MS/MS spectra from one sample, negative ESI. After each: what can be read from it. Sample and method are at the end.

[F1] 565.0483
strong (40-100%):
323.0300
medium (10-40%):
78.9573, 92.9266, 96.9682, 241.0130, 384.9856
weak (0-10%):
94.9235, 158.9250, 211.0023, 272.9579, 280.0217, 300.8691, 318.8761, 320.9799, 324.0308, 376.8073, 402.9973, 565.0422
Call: [M-H]- of Uridine diphosphate glucose (C15H24N2O17P2); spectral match. O=c1ccn(C2OC(COP(=O)(O)OP(=O)(O)OC3OC(CO)C(O)C(O)C3O)C(O)C2O)c(=O)[nH]1 Isomers are not excluded. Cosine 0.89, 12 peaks. It comes off at 1.3 min. Collision energy 30.
Peaks: 96.9682 = H2O4P- | 323.0300 = C14H12O7P- | 565.0422 = C15H23N2O17P2- (precursor)

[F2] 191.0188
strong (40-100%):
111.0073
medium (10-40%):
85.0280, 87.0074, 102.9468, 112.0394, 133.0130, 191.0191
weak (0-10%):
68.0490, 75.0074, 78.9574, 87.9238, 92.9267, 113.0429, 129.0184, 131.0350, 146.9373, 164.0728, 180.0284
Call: Composition C6H7O7-; not identified further. (p = 1.00). It comes off at 1.6 min. Collision energy 30.
Peaks: 85.0280 = C4H5O2- | 87.0074 = C3H3O3- | 111.0073 = C5H3O3- loss of CH4O4 | 129.0184 = C5H5O4- loss of CH2O3 | 133.0130 = C4H5O5- loss of C2H2O2 | 191.0191 = C6H7O7- (precursor)

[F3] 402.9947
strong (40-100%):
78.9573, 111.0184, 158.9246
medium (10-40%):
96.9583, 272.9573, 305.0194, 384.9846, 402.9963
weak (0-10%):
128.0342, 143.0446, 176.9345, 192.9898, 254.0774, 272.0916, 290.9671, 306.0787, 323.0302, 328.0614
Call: Neutral formula C9H14N2O12P2 ([M-H]-); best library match Uridine 5'-diphosphate, SMILES O=c1nc(O)ccn1C1OC(COP(=O)(O)OP(=O)(O)O)C(O)C1O. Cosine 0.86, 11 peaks. It comes off at 1.7 min. Collision energy 30.
Peaks: 111.0184 = C4H3N2O2- | 192.9898 = C5H6O6P- | 272.9573 = C8H5NO6P2-• | 402.9963 = C9H13N2O12P2- (precursor)

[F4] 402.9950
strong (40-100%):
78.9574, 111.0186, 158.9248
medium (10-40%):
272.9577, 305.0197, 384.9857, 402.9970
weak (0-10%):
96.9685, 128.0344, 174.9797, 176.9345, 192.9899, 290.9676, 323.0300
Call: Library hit: Uridine 5'-diphosphate; C9H14N2O12P2; [M-H]-; O=c1nc(O)ccn1C1OC(COP(=O)(O)OP(=O)(O)O)C(O)C1O. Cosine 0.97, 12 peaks. It comes off at 1.9 min. Collision energy 30.
Peaks: 78.9574 = O3P- metaphosphate | 96.9685 = H2O4P- dihydrogen phosphate | 111.0186 = C4H3N2O2- | 192.9899 = C5H6O6P- | 272.9577 = C8H5NO6P2-•

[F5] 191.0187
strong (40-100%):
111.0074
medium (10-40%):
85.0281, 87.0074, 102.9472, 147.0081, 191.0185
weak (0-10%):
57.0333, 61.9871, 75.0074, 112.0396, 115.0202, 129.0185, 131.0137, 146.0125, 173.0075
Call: Likely formula C6H8O7 ([M-H]-, ion C6H7O7-). (p = 0.90). It comes off at 2.0 min. Collision energy 30.
Structure candidates for C6H8O7 [M-H]-, most likely first: Citric acid, O=C(O)CC(O)(CC(=O)O)C(=O)O (0.27) | 2-(dioxiran-3-ylmethyl)-2-hydroxybutanedioic acid, O=C(O)CC(O)(CC1OO1)C(=O)O (0.05) | none of these (0.68)
Peaks: 85.0281 = C4H5O2- | 87.0074 = C3H3O3- | 111.0074 = C5H3O3- loss of CH4O4 | 129.0185 = C5H5O4- loss of CH2O3 | 191.0185 = C6H7O7- (precursor)

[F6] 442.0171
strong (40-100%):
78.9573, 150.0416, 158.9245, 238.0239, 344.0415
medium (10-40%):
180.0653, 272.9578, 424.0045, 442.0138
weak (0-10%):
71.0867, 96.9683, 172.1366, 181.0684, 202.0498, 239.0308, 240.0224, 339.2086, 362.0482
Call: Level 2: Guanosine diphosphate | C10H15N5O11P2 | [M-H]- | O=c1nc(N)[nH]c2c1ncn2C1OC(COP(=O)(O)OP(=O)(O)O)C(O)C1O. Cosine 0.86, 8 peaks. It comes off at 2.1 min. Collision energy 30.
Peaks: 96.9683 = H2O4P- dihydrogen phosphate | 272.9578 = C8H5NO6P2-• | 362.0482 = C10H13N5O8P- loss of HPO3 | 424.0045 = C10H12N5O10P2- loss of H2O | 442.0138 = C10H14N5O11P2- (precursor)

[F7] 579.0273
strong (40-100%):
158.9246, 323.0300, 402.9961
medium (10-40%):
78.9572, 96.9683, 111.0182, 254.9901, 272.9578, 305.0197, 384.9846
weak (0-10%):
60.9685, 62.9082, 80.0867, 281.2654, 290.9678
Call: Uridine 5'-diphosphoglucuronic acid, C15H22N2O18P2, [M-H]-, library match (level 2). SMILES O=C(O)C1OC(OP(=O)(O)OP(=O)(O)OCC2OC(n3ccc(=O)[nH]c3=O)C(O)C2O)C(O)C(O)C1O No standard was run, so an isomer is possible. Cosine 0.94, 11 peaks. It comes off at 2.6 min. Collision energy 30.
Peaks: 96.9683 = H2O4P- | 111.0182 = C4H3N2O2- | 254.9901 = C6H8O9P- | 305.0197 = C14H10O6P- | 323.0300 = C14H12O7P- | 384.9846 = C14H11O9P2-

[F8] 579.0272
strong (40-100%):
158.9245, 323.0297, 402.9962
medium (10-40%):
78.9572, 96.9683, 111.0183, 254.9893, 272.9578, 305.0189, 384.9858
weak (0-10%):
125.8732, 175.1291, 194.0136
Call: C15H22N2O18P2, seen as [M-H]-. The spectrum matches Uridine 5'-diphosphoglucuronic acid, O=C(O)C1OC(OP(=O)(O)OP(=O)(O)OCC2OC(n3ccc(=O)[nH]c3=O)C(O)C2O)C(O)C(O)C1O (MSI level 2). Isomers are not excluded. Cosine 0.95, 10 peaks. It comes off at 2.8 min. Collision energy 30.
Peaks: 96.9683 = H2O4P- | 111.0183 = C4H3N2O2- | 254.9893 = C6H8O9P- | 305.0189 = C14H10O6P- | 323.0297 = C14H12O7P-

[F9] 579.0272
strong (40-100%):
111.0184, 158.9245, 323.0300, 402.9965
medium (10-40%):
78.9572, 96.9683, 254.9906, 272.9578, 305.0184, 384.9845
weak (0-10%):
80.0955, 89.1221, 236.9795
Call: [M-H]- of Uridine 5'-diphosphoglucuronic acid (C15H22N2O18P2); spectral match. O=C(O)C1OC(OP(=O)(O)OP(=O)(O)OCC2OC(n3ccc(=O)[nH]c3=O)C(O)C2O)C(O)C(O)C1O A positional isomer or stereoisomer could give the same spectrum. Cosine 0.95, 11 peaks. It comes off at 2.9 min. Collision energy 30.
Peaks: 96.9683 = H2O4P- | 111.0184 = C4H3N2O2- | 236.9795 = C6H6O8P- | 323.0300 = C14H12O7P- | 384.9845 = C14H11O9P2-

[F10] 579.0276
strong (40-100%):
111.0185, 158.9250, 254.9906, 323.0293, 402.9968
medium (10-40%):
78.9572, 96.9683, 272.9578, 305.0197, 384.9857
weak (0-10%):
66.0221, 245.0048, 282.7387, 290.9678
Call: Putatively Uridine 5'-diphosphoglucuronic acid (C15H22N2O18P2, [M-H]-): O=C(O)C1OC(OP(=O)(O)OP(=O)(O)OCC2OC(n3ccc(=O)[nH]c3=O)C(O)C2O)C(O)C(O)C1O Regioisomers cannot be ruled out by MS2. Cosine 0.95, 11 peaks. It comes off at 3.3 min. Collision energy 30.
Peaks: 96.9683 = H2O4P- | 111.0185 = C4H3N2O2- | 305.0197 = C14H10O6P- | 323.0293 = C14H12O7P-

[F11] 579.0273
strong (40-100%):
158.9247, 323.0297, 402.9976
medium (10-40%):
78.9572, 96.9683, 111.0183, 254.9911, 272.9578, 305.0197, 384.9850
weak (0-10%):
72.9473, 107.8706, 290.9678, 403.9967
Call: [M-H]-, C15H22N2O18P2, c1(=O)[nH]c(=O)ccn1C1OC(COP(=O)(O)OP(=O)(O)OC2OC(C(=O)O)C(O)C(O)C2O)C(O)C1O, Uridine 5'-diphosphoglucuronic acid [level 2] Regioisomers cannot be ruled out by MS2. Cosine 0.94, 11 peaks. It comes off at 3.6 min. Collision energy 30.
Peaks: 96.9683 = H2O4P- | 111.0183 = C4H3N2O2- | 305.0197 = C14H10O6P- | 323.0297 = C14H12O7P-

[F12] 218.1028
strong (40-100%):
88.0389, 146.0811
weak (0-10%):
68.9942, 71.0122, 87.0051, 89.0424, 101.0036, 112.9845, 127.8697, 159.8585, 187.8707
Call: [M-H]- of C9H17NO5: pantothenic acid, CC(C)(CO)C(O)C(=O)NCCC(=O)O. (p = 0.95). It comes off at 4.7 min. Collision energy 30.
Structure candidates for C9H17NO5 [M-H]-, most likely first: pantothenic acid, CC(C)(CO)C(O)C(=O)NCCC(=O)O (0.95) | none of these (0.05)
Peaks: 88.0389 = C3H6NO2- | 146.0811 = C6H12NO3- loss of C3H4O2

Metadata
Source: Homo sapiens
MS platform: Agilent 6545 QTOF
Run details: genotype: KDM2B knockdown (shKDM2B); extract: 80% methanol; material: breast cancer cells; strain: MDA-MB-231; chromatography: Reversed phase; Agilent InfityLab Poroshell 120 SB-C18 (100 x 2.1mm, 2.7um)
Project: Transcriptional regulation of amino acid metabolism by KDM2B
